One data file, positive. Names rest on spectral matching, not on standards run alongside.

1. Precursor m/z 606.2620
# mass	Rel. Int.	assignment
140.0697	0.16	C7H10NO2+
199.0703	0.18	C8H11N2O4+
203.1021	1.00	C8H15N2O4+
217.0803	0.57
231.0971	0.87	C9H15N2O5+
243.1330	0.37	C11H19N2O4+
245.0770	0.90	C9H13N2O6+
328.1147	0.16	C13H18N3O7+
346.1246	0.92	C13H20N3O8+
358.1607	0.18	C15H24N3O7+
376.1707	0.30	C15H26N3O8+
447.1748	0.17
475.1652	0.29	C18H27N4O11+ (loss of C6H13NO2)
606.2687	0.18
C24H40N5O13+; most likely C24H39N5O13 as [M+H]+. No structure assigned. Confidence 0.92. Elutes at 2.2 min.

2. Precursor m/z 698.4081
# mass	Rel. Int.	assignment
183.1492	0.30	C10H19N2O+
199.1070	0.08	C9H15N2O3+
211.1439	0.43	C11H19N2O2+
217.1179	0.60	C9H17N2O4+
268.1660	0.22	C13H22N3O3+
294.1807	0.19	C15H24N3O3+
312.1917	1.00
313.1949	0.20
318.1661	0.44
383.2289	0.14
482.2972	0.29
483.3009	0.09
528.3029	0.57
529.3053	0.17
C32H56N7O10+; most likely C32H55N7O10 as [M+H]+. No structure assigned. Class: Polypeptides. Confidence 0.99. Elutes at 3.4 min.

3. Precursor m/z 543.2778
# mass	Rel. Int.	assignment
70.0663	0.07
115.0874	0.10	C5H11N2O+
143.1178	0.11	C7H15N2O+
187.0711	0.06	C7H11N2O4+
198.1235	0.18	C9H16N3O2+
226.1183	0.46	C10H16N3O3+
227.1208	0.05
241.0817	0.07
258.1088	0.26	C10H16N3O5+
259.0929	0.25
276.1189	0.24	C10H18N3O6+
356.1460	0.21	C15H22N3O7+ (loss of C8H17N3O2)
373.1718	1.00	C15H25N4O7+ (loss of C8H14N2O2)
374.1755	0.19
C23H39N6O9+; most likely C23H38N6O9 as [M+H]+. No structure assigned. Confidence 0.93. Elutes at 2.3 min.

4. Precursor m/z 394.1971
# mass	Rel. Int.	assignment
72.0817	0.12	C4H10N+ valine immonium
84.0448	0.08	C4H6NO+
102.0550	0.22	C4H8NO2+ (piece *C(N)CCC(=O)O)
120.0806	0.51	C8H10N+ phenylalanine immonium
121.0837	0.05
138.0908	0.15	C8H12NO+
155.1180	0.05	C8H15N2O+
156.1018	0.21	C8H14NO2+
166.0861	0.33	C9H12NO2+ (piece *NC(Cc1ccccc1)C(=O)O)
183.1127	0.67	C9H15N2O2+
184.1148	0.06
201.1231	1.00	C9H17N2O3+ (piece *C(NC(=O)C(N)CCC(=O)O)C(C)C)
202.1265	0.10
229.1181	0.04	C10H17N2O4+ (piece *C(=O)C(NC(=O)C(N)CCC(=O)O)C(C)C)
Putatively Glu-Val-Phe (C19H27N3O6, [M+H]+): CC(C)C(NC(=O)C(N)CCC(=O)O)C(=O)NC(Cc1ccccc1)C(=O)O. Compound class: Organic Polymers > Polypeptides. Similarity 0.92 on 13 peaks. Elutes at 3.2 min.

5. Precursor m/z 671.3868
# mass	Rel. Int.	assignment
101.0714	0.09	C4H9N2O+
147.1127	0.08	C6H15N2O2+
159.0910	0.10	C10H11N2+
244.1652	0.54	C11H22N3O3+
245.1678	0.09
272.1753	0.67	C16H22N3O+
273.1794	0.11
300.1703	0.31	C17H22N3O2+
354.2127	0.27	C16H28N5O4+
355.1986	0.40
356.2019	0.07
372.2237	0.18	C16H30N5O5+
428.2299	0.30	C22H30N5O4+
671.3873	1.00	C33H51N8O7+ (precursor)
C33H51N8O7+; most likely C33H50N8O7 as [M+H]+. No structure assigned. Class: Polypeptides. Confidence 0.99. Elutes at 3.1 min.

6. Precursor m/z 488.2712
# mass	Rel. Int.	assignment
129.0659	0.23	C5H9N2O2+
167.0812	0.38	C8H11N2O2+
195.0762	0.45	C9H11N2O3+
201.1227	0.20	C9H17N2O3+
212.1028	0.94	C9H14N3O3+
213.0878	0.46	C9H13N2O4+
230.1131	1.00	C9H16N3O4+
231.1700	0.24	C11H23N2O3+
240.0976	0.93	C10H14N3O4+
241.0827	0.45	C10H13N2O5+
258.1081	0.86	C10H16N3O5+
339.1668	0.32	C15H23N4O5+ (loss of C6H15NO3)
357.1773	0.31	C15H25N4O6+ (loss of C6H13NO2)
470.2616	0.46	C21H36N5O7+ (loss of H2O)
C21H38N5O8+; most likely C21H37N5O8 as [M+H]+. No structure assigned. Confidence 0.98. Elutes at 3.1 min.
Possible structures for C21H37N5O8 [M+H]+ (probability): CC(C)CC(NC(=O)C(NC(=O)C(CCC(=O)O)NC(=O)C(N)CCC(N)=O)C(C)C)C(=O)O (in silico): 0.08 | CCC(C)C(NC(=O)C(NC(=O)C(CCC(=O)O)NC(=O)C(N)CCC(N)=O)C(C)C)C(=O)O (in silico): 0.05 | not listed: 0.87

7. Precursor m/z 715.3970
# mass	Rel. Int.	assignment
183.1125	0.26	C9H15N2O2+
200.1390	0.42	C9H18N3O2+
228.1342	1.00	C10H18N3O3+
244.0930	0.68
357.1771	0.73
358.1358	0.38
454.1928	0.32	C19H28N5O8+
471.2195	0.87
472.2162	0.24
556.3094	0.31
567.2764	0.26
584.3029	0.78
585.2998	0.26
715.3972	0.55	C31H55N8O11+ (precursor)
C31H55N8O11+; most likely C31H54N8O11 as [M+H]+. No structure assigned. Confidence 0.99. Elutes at 3.9 min.

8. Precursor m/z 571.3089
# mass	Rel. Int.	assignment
70.0663	0.03
133.0605	0.05	C4H9N2O3+
197.1279	0.05	C10H17N2O2+
213.0872	0.12
215.1390	0.42	C10H19N2O3+
216.1416	0.05
230.1134	1.00	C9H16N3O4+
231.1163	0.11
243.1337	0.23
329.1824	0.07
C25H43N6O9+; most likely C25H42N6O9 as [M+H]+. No structure assigned. Class: Polypeptides. Confidence 0.99. Elutes at 3.0 min.
Possible structures for C25H42N6O9 [M+H]+ (probability): CCC(C)C(NC(=O)C(N)CCC(=O)O)C(=O)NC(C(=O)N1CCCC1C(=O)NC(CC(N)=O)C(=O)O)C(C)C: 0.49 | not listed: 0.51

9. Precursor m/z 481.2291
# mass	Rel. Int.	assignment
86.0969	0.28	C5H12N+
119.0493	0.03
130.0488	0.03
136.0753	0.84	C8H10NO+
137.0783	0.09
148.0602	0.20	C5H10NO4+
193.0971	1.00	C10H13N2O2+
194.0996	0.12
221.0915	0.21	C11H13N2O3+
222.0940	0.04
249.1612	0.07	C14H21N2O2+
261.1436	0.28	C11H21N2O5+
262.1416	0.04
Ion formula C22H33N4O8+; adduct and structure open. Class: Polypeptides. Confidence 1.00. Elutes at 3.0 min.

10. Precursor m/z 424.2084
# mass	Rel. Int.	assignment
86.0968	0.11	C5H12N+
110.0718	0.07	C5H8N3+
136.0756	1.00	C8H10NO+
137.0794	0.09
148.0609	0.07	C5H10NO4+
249.1598	0.19	C14H21N2O2+ (loss of C6H9NO5)
261.1452	0.08	C11H21N2O5+ (loss of C9H9NO2)
277.1538	0.03
C20H30N3O7+; most likely C20H29N3O7 as [M+H]+. No structure assigned. Confidence 0.99. Elutes at 1.5 min.
Possible structures for C20H29N3O7 [M+H]+ (probability): Tyr-Leu-Glu, CC(C)CC(NC(=O)C(N)Cc1ccc(O)cc1)C(=O)NC(CCC(=O)O)C(=O)O: 0.49 | Tyr-Ile-Glu, CCC(C)C(NC(=O)C(N)Cc1ccc(O)cc1)C(=O)NC(CCC(=O)O)C(=O)O: 0.05 | not listed: 0.46

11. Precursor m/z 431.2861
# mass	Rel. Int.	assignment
72.0820	0.15
86.0966	0.50	C5H12N+
129.1016	0.07	C6H13N2O+
132.1012	0.41	C6H14NO2+
136.0745	0.08
173.1281	0.47	C8H17N2O2+
185.1647	1.00	C10H21N2O+
186.1666	0.11
201.1233	0.30	C9H17N2O3+
213.1597	0.38	C11H21N2O2+
219.1332	0.74	C9H19N2O4+
220.1378	0.09
229.1181	0.07	C10H17N2O4+
314.2072	0.09	C15H28N3O4+ (loss of C5H11NO2)
C20H39N4O6+; most likely C20H38N4O6 as [M+H]+. No structure assigned. Class: Polypeptides. Confidence 0.96. Elutes at 3.9 min.

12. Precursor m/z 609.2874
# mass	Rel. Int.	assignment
86.0965	0.31	C5H12N+
130.0495	0.25	C5H8NO3+
136.0750	0.42	C8H10NO+
147.0764	0.67	C5H11N2O3+
193.0975	1.00	C10H13N2O2+
215.1367	0.22
221.0919	0.94	C11H13N2O3+
241.0815	0.39
243.1333	0.36	C11H19N2O4+
258.1076	0.80	C10H16N3O5+
259.1096	0.26
276.1188	0.36	C10H18N3O6+
334.1758	0.51	C17H24N3O4+
565.2660	0.20
C27H41N6O10+; most likely C27H40N6O10 as [M+H]+. No structure assigned. Class: Polypeptides. Confidence 0.97. Elutes at 3.0 min.
Possible structures for C27H40N6O10 [M+H]+ (probability): CC(C)CC(NC(=O)C(Cc1ccc(O)cc1)NC(=O)CN)C(=O)NC(CCC(=O)O)C(=O)NC(CCC(N)=O)C(=O)O (in silico): 0.13 | not listed: 0.87

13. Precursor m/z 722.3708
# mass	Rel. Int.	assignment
86.0965	0.25	C5H12N+
193.0962	0.59	C10H13N2O2+
221.0915	0.92	C11H13N2O3+
240.0970	0.43	C10H14N3O4+
242.1497	0.50	C11H20N3O3+
243.1335	1.00
258.1068	0.27
260.1592	0.65	C11H22N3O4+
263.1386	0.58	C14H19N2O3+
334.1756	0.74
371.1918	0.49
372.1809	0.24
463.2183	0.44
591.2736	0.31	C27H39N6O9+ (loss of C6H13NO2)
C33H52N7O11+; most likely C33H51N7O11 as [M+H]+. No structure assigned. Class: Carboxylic acids and derivatives. Confidence 0.95. Elutes at 4.0 min.

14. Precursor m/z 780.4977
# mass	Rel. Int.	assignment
84.0814	0.05	C5H10N+
197.1285	0.04	C10H17N2O2+
197.1646	0.05	C11H21N2O+
244.1287	0.65
245.1324	0.07
310.2124	0.04	C16H28N3O3+
341.2552	0.10	C17H33N4O3+
440.2506	0.23	C20H34N5O6+
441.2534	0.06
509.3808	0.09
537.3755	0.31
538.3784	0.11
553.3342	0.06
780.4971	1.00	C37H66N9O9+ (precursor)
C37H66N9O9+; most likely C37H65N9O9 as [M+H]+. No structure assigned. Class: Polypeptides. Confidence 0.97. Elutes at 3.4 min.
Possible structures for C37H65N9O9 [M+H]+ (probability): CC(C)CC(NC(=O)C(NC(=O)C(N)CCCCN)C(C)C)C(=O)N1CCCC1C(=O)NC(C(=O)N1CCCC1C(=O)NC(CCC(N)=O)C(=O)O)C(C)C: 0.48 | not listed: 0.52

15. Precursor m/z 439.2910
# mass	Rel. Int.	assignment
70.0661	0.12	C4H8N+
86.0969	0.07	C5H12N+
98.0600	0.07	C5H8NO+
126.0546	0.09	C6H8NO2+
183.1487	0.20	C10H19N2O+
195.1127	0.04
211.1435	0.15	C11H19N2O2+
229.1541	1.00	C11H21N2O3+
230.1574	0.13
326.2070	0.77	C16H28N3O4+ (loss of C6H11NO)
327.2097	0.16
C22H39N4O5+; most likely C22H38N4O5 as [M+H]+. No structure assigned. Class: Polypeptides. Confidence 1.00. Elutes at 3.8 min.
Possible structures for C22H38N4O5 [M+H]+ (probability): CC(C)CC(N)C(=O)N1CCCC1C(=O)N1CCCC1C(=O)NC(CC(C)C)C(=O)O: 0.13 | CCC(C)C(N)C(=O)N1CCCC1C(=O)N1CCCC1C(=O)NC(CC(C)C)C(=O)O (in silico): 0.06 | CCC(C)C(N)C(=O)N1CCCC1C(=O)N1CCCC1C(=O)NC(C(=O)O)C(C)CC (in silico): 0.05 | CCC(C)C(NC(=O)C1CCCN1C(=O)C1CCCN1C(=O)C(N)CC(C)C)C(=O)O (in silico): 0.04 | not listed: 0.72

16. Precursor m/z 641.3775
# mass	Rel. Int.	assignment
110.0706	0.18	C5H8N3+
221.1375	0.28
224.1744	0.13
235.1174	0.19
242.1878	0.09
263.1387	0.46	C14H19N2O3+
279.1476	0.26
351.2503	0.19
361.2339	0.33
379.2453	0.95
380.2488	0.21
382.1864	0.21	C20H24N5O3+
400.1981	0.46	C20H26N5O4+
641.3759	1.00	C32H49N8O6+ (precursor)
C32H49N8O6+; most likely C32H48N8O6 as [M+H]+. No structure assigned. Class: Polypeptides. Confidence 0.90. Elutes at 2.9 min.
Possible structures for C32H48N8O6 [M+H]+ (probability): CCC(C)C(NC(=O)C(N)CCCCN)C(=O)NC(Cc1cnc[nH]1)C(=O)N1CCCC1C(=O)NC(Cc1ccccc1)C(=O)O: 0.21 | not listed: 0.79

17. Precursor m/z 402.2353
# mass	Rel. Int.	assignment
72.0821	0.10
86.0962	0.43	C5H12N+
87.0996	0.05
129.1024	1.00	C6H13N2O+
130.1069	0.08
133.0604	0.66	C4H9N2O3+
157.0979	0.47	C7H13N2O2+
159.1129	0.07	C7H15N2O2+
171.1455	0.04
185.1662	0.08
229.1183	0.20	C10H17N2O4+ (loss of C7H15N3O2)
246.1450	0.33	C10H20N3O4+ (loss of C7H12N2O2)
247.1482	0.08
256.1294	0.05	C11H18N3O4+ (loss of C6H14N2O2)
C17H32N5O6+; most likely C17H31N5O6 as [M+H]+. No structure assigned. Class: Polypeptides. Confidence 0.98. Elutes at 1.5 min.
Possible structures for C17H31N5O6 [M+H]+ (probability): CC(C)CC(NC(=O)C(NC(=O)CN)C(C)C)C(=O)NC(CC(N)=O)C(=O)O (in silico): 0.10 | CCC(C)C(NC(=O)C(NC(=O)CN)C(C)C)C(=O)NC(CC(N)=O)C(=O)O (in silico): 0.05 | not listed: 0.85

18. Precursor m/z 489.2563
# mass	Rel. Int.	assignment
84.0448	0.08	C4H6NO+
86.0965	0.11	C5H12N+
102.0558	0.13	C4H8NO2+
129.0661	0.25	C5H9N2O2+
147.0760	0.11	C5H11N2O3+
148.0613	0.23	C5H10NO4+
197.1291	0.18	C10H17N2O2+
215.1397	1.00	C10H19N2O3+
216.1425	0.11
229.1549	0.50	C11H21N2O3+
230.1565	0.10
243.1338	0.28	C11H19N2O4+
247.1290	0.31	C10H19N2O5+
248.1312	0.06
C21H37N4O9+; most likely C21H36N4O9 as [M+H]+. No structure assigned. Class: Polypeptides. Confidence 0.93. Elutes at 1.6 min.

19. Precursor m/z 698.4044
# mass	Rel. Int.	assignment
183.1494	0.19	C10H19N2O+
200.1036	0.18	C8H14N3O3+
201.0869	0.18
211.1433	0.20	C11H19N2O2+
226.1178	0.44	C10H16N3O3+
339.2036	0.20	C16H27N4O4+
355.1601	0.45
454.2288	0.25	C20H32N5O7+
468.2455	0.50	C21H34N5O7+
539.3160	0.16
567.3125	0.41
568.3124	0.18
585.3242	0.34
698.4062	1.00	C32H56N7O10+ (precursor)
C32H56N7O10+; most likely C32H55N7O10 as [M+H]+. No structure assigned. Class: Carboxylic acids and derivatives. Confidence 0.94. Elutes at 3.9 min.

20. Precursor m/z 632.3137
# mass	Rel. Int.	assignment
102.0553	0.25	C4H8NO2+
132.1016	0.26	C6H14NO2+
197.1284	0.44	C10H17N2O2+
215.1389	1.00	C10H19N2O3+
216.1417	0.13
225.1235	0.29	C11H17N2O3+
231.0972	0.19	C9H15N2O5+
241.0816	0.27	C10H13N2O5+
243.1336	0.99	C11H19N2O4+
244.1371	0.13
259.0920	0.39	C10H15N2O6+
354.1659	0.31	C16H24N3O6+
372.1762	0.47	C16H26N3O7+
501.2202	0.13
C27H46N5O12+; most likely C27H45N5O12 as [M+H]+. No structure assigned. Class: Carboxylic acids and derivatives. Confidence 0.99. Elutes at 3.6 min.

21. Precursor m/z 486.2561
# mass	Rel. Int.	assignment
70.0658	0.05	C4H8N+
84.0444	0.07	C4H6NO+
102.0545	0.12	C4H8NO2+
129.0655	0.34	C5H9N2O2+
147.0755	0.16	C5H11N2O3+
148.0620	0.06	C6H6N5+
183.1483	0.06	C10H19N2O+
215.1390	0.26	C10H19N2O3+
229.1541	1.00	C11H21N2O3+
230.1579	0.11
240.0957	0.09
243.1318	0.06
247.1281	0.07	C10H19N2O5+
258.1075	0.10	C10H16N3O5+
Ion formula C21H36N5O8+; adduct and structure open. Confidence 0.97. Elutes at 1.6 min.

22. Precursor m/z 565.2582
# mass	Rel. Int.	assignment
276.1239	0.04
308.1640	0.03
309.1615	0.03
373.1737	0.07
390.2202	0.09
391.2113	0.03
395.1488	0.03
418.2058	0.04
436.2170	0.48	C18H31N5NaO6+ (loss of C5H7NO3)
437.2249	0.14
565.2614	1.00	C23H38N6NaO9+ (precursor)
C23H38N6NaO9+; most likely C23H38N6O9 as [M+Na]+. No structure assigned. This ion alone may not settle the call. Confidence 0.90. Elutes at 2.3 min.

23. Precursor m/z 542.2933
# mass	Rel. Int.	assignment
70.0674	0.04
130.0490	0.04
147.0759	0.27	C5H11N2O3+
158.0940	0.06
168.0772	0.13	C7H10N3O2+
186.0871	0.18	C7H12N3O3+
227.0994	0.10	C5H15N4O6+
244.1290	1.00
245.1322	0.13
281.1613	0.04	C13H21N4O3+
282.1467	0.10	C14H16N7+
299.1718	0.08
357.2140	0.04	C16H29N4O5+ (loss of C7H11N3O3)
542.2893	0.04	C23H40N7O8+ (precursor)
C23H40N7O8+; most likely C23H39N7O8 as [M+H]+. No structure assigned. Class: Polypeptides. Confidence 0.98. Elutes at 1.9 min.
Possible structures for C23H39N7O8 [M+H]+ (probability): CC(C)CC(NC(=O)CNC(=O)C(N)CCC(N)=O)C(=O)N1CCCC1C(=O)NC(CCC(N)=O)C(=O)O (in silico): 0.10 | CCC(C)C(NC(=O)CNC(=O)C(N)CCC(N)=O)C(=O)N1CCCC1C(=O)NC(CCC(N)=O)C(=O)O (in silico): 0.03 | not listed: 0.87

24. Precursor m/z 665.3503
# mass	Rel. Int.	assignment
136.0754	0.76	C8H10NO+
240.0975	0.48	C10H14N3O4+
242.1494	0.44	C11H20N3O3+
243.1336	0.65
249.1593	1.00	C14H21N2O2+
258.1080	0.33	C10H16N3O5+
260.1606	0.37	C11H22N3O4+
277.1544	0.66	C15H21N2O3+
354.1660	0.20	C16H24N3O6+
371.1920	0.27
372.1785	0.19
389.2022	0.20	C16H29N4O7+
406.1971	0.30	C20H28N3O6+
665.3486	0.19	C31H49N6O10+ (precursor)
C31H49N6O10+; most likely C31H48N6O10 as [M+H]+. No structure assigned. Class: Carboxylic acids and derivatives. Confidence 0.99. Elutes at 3.8 min.
Possible structures for C31H48N6O10 [M+H]+ (probability): CC(C)CC(NC(=O)C(CCC(N)=O)NC(=O)C(CCC(=O)O)NC(=O)C(CC(C)C)NC(=O)C(N)Cc1ccc(O)cc1)C(=O)O (in silico): 0.07 | CCC(C)C(NC(=O)C(CCC(N)=O)NC(=O)C(CCC(=O)O)NC(=O)C(CC(C)C)NC(=O)C(N)Cc1ccc(O)cc1)C(=O)O (in silico): 0.04 | CCC(C)C(NC(=O)C(N)Cc1ccc(O)cc1)C(=O)NC(CCC(=O)O)C(=O)NC(CCC(N)=O)C(=O)NC(CC(C)C)C(=O)O (in silico): 0.03 | not listed: 0.86

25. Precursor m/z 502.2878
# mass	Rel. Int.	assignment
84.0452	0.13	C4H6NO+
86.0972	0.26	C5H12N+
101.0712	0.18	C4H9N2O+
102.0554	0.14	C4H8NO2+
129.0658	0.14	C5H9N2O2+
132.1018	0.24	C6H14NO2+
197.1286	0.35	C10H17N2O2+
215.1394	0.48	C10H19N2O3+
240.0978	0.24	C10H14N3O4+
242.1498	0.85	C11H20N3O3+
243.1343	1.00	C11H19N2O4+
244.1374	0.14
260.1605	0.27	C11H22N3O4+
371.1930	0.15	C16H27N4O6+ (loss of C6H13NO2)
Ion formula C22H40N5O8+; adduct and structure open. Confidence 0.96. Elutes at 3.3 min.

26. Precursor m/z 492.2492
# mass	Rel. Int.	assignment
72.0821	0.11
104.0536	0.10	C4H10NS+
129.1023	0.43	C6H13N2O+
155.1177	0.67	C8H15N2O+
157.0969	0.28	C7H13N2O2+
158.1006	0.09
189.0695	0.25
203.1208	1.00	C9H19N2OS+
204.1229	0.12
205.1187	0.11	C8H17N2O4+
231.1168	0.53
288.1368	0.78	C12H22N3O3S+
289.1405	0.15
359.2121	0.17	C16H31N4O3S+ (loss of C4H7NO4)
C20H38N5O7S+; most likely C20H37N5O7S as [M+H]+. No structure assigned. Class: Polypeptides. Confidence 0.99. Elutes at 2.9 min.
Possible structures for C20H37N5O7S [M+H]+ (probability): CSCCC(NC(=O)C(N)C(C)C)C(=O)NCC(=O)NC(C(=O)NC(CO)C(=O)O)C(C)C (in silico): 0.15 | not listed: 0.85

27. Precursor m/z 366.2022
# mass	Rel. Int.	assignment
86.0966	0.36	C5H12N+
120.0806	0.60	C8H10N+
121.0842	0.04
125.1068	0.04
166.0860	1.00	C9H12NO2+
167.0892	0.08
172.0769	0.04
173.1282	0.19	C8H17N2O2+ (loss of C10H11NO3)
201.1235	0.07	C9H17N2O3+ (loss of C9H11NO2)
207.1122	0.20	C11H15N2O2+ (loss of C7H13NO3)
235.1064	0.06	C12H15N2O3+ (loss of C6H13NO2)
253.1170	0.41	C12H17N2O4+ (loss of C6H11NO)
254.1231	0.04
C18H28N3O5+; most likely C18H27N3O5 as [M+H]+. No structure assigned. Class: Polypeptides. Confidence 0.95. Elutes at 3.7 min.
Possible structures for C18H27N3O5 [M+H]+ (probability): Ile-Ser-Phe, CCC(C)C(N)C(=O)NC(CO)C(=O)NC(Cc1ccccc1)C(=O)O: 0.50 | Leu-Ser-Phe, CC(C)CC(N)C(=O)NC(CO)C(=O)NC(Cc1ccccc1)C(=O)O: 0.12 | not listed: 0.38

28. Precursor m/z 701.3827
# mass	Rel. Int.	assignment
185.1646	0.69	C10H21N2O+
213.1597	0.66	C11H21N2O2+
228.1347	0.31	C10H18N3O3+
244.0915	1.00	C9H14N3O5+
246.1456	0.24
327.2020	0.63
357.1772	0.32
358.1379	0.35
359.1205	0.62
428.2475	0.25
456.2451	0.51
472.2052	0.47	C19H30N5O9+
571.2704	0.28	C24H39N6O10+ (loss of C6H14N2O)
701.3832	0.58	C30H53N8O11+ (precursor)
C30H53N8O11+; most likely C30H52N8O11 as [M+H]+. No structure assigned. Class: Carboxylic acids and derivatives. Confidence 0.98. Elutes at 3.5 min.

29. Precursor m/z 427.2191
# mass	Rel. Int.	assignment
70.0656	0.23	C4H8N+
140.0685	0.18	C5H8N4O+•
169.1360	0.07
195.0813	0.08	C14H11O+
215.1020	0.05	C9H15N2O4+
215.1387	1.00	C10H19N2O3+
216.1354	0.09
231.1255	0.05
C19H31N4O7+; most likely C19H30N4O7 as [M+H]+. No structure assigned. Class: Polypeptides. Confidence 0.94. Elutes at 2.7 min.

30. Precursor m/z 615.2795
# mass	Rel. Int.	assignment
129.1027	0.15	C6H13N2O+
150.0607	0.12
209.0953	0.09
240.1342	0.12	C11H18N3O3+
247.1105	1.00
248.1141	0.13
351.1638	0.10
358.1458	0.08
369.1771	0.26	C16H25N4O6+
466.2340	0.05
570.2145	0.04
615.2794	0.30	C26H43N6O9S+ (precursor)
C26H43N6O9S+; most likely C26H42N6O9S as [M+H]+. No structure assigned. Class: Polypeptides. Confidence 0.92. Elutes at 1.7 min.
Possible structures for C26H42N6O9S [M+H]+ (probability): CSCCC(NC(=O)C1CCCN1C(=O)C(CCC(=O)O)NC(=O)C(CCCCN)NC(=O)C1CCC(=O)N1)C(=O)O (in silico): 0.23 | not listed: 0.77

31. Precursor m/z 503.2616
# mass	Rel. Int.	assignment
110.0713	0.77	C5H8N3+
111.0740	0.05
138.0659	0.09	C6H8N3O+
178.1340	0.31	C10H16N3+
206.1285	0.06	C11H16N3O+
223.1550	1.00
224.1580	0.14
251.1498	0.62
252.1533	0.11
253.1182	0.07
290.1605	0.08
338.1824	0.07	C15H24N5O4+ (loss of C9H11NO2)
485.2509	0.04	C24H33N6O5+ (loss of H2O)
503.2617	0.16	C24H35N6O6+ (precursor)
C24H35N6O6+; most likely C24H34N6O6 as [M+H]+. No structure assigned. Class: Polypeptides. Confidence 0.99. Elutes at 3.3 min.
Possible structures for C24H34N6O6 [M+H]+ (probability): CCC(C)C(NC(=O)C(N)Cc1cnc[nH]1)C(=O)NC(CO)C(=O)NC(Cc1ccccc1)C(=O)O (in silico): 0.12 | CC(C)CC(NC(=O)C(N)Cc1cnc[nH]1)C(=O)NC(CO)C(=O)NC(Cc1ccccc1)C(=O)O (in silico): 0.03 | not listed: 0.85

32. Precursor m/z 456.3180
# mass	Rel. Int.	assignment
84.0812	0.31	C5H10N+
116.0706	0.27	C5H10NO2+
129.1019	1.00	C6H13N2O+
183.1477	0.29
197.1658	0.39	C11H21N2O+
200.1750	0.16	C10H22N3O+
210.1602	0.10	C11H20N3O+
228.1692	0.19	C11H22N3O2+
229.1554	0.34	C11H21N2O3+
313.2624	0.28	C21H33N2+ (loss of CH9N3O5)
323.2458	0.31
341.2569	0.50
342.2553	0.10	C21H32N3O+ (loss of CH10N2O4)
456.3167	0.14	C22H42N5O5+ (precursor)
C22H42N5O5+; most likely C22H41N5O5 as [M+H]+. No structure assigned. Confidence 0.97. Elutes at 2.0 min.
Possible structures for C22H41N5O5 [M+H]+ (probability): CC(C)CC(NC(=O)C(NC(=O)C(N)CCCCN)C(C)C)C(=O)N1CCCC1C(=O)O (in silico): 0.09 | CCC(C)C(NC(=O)C(NC(=O)C(N)CCCCN)C(C)C)C(=O)N1CCCC1C(=O)O (in silico): 0.03 | not listed: 0.88

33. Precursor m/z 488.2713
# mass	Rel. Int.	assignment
86.0966	0.60	C5H12N+
102.0559	0.37	C4H8NO2+
110.0707	0.45	C5H8N3+
159.0918	0.45	C10H11N2+
175.1195	0.56	C6H15N4O2+
185.1645	0.75	C10H21N2O+
199.0715	0.38	C8H11N2O4+
216.0982	0.34	C8H14N3O4+
217.1190	0.44	C9H17N2O4+
226.0819	0.48	C9H12N3O4+
244.0915	1.00	C9H14N3O5+
266.1234	0.32
294.1429	0.29	C14H20N3O4+ (loss of C7H18N2O4)
473.2080	0.39
C21H38N5O8+; most likely C21H37N5O8 as [M+H]+. No structure assigned. Confidence 0.91. Elutes at 3.7 min.

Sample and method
Source given for the study: food metagenome
MS platform: maXis
Sample metadata: material: food; extract: ethanol-water; method: C18 reverse phase, positive ESI, maXis Impact HD
Dataset: GFOP - Food - Plate1-26;28
MassIVE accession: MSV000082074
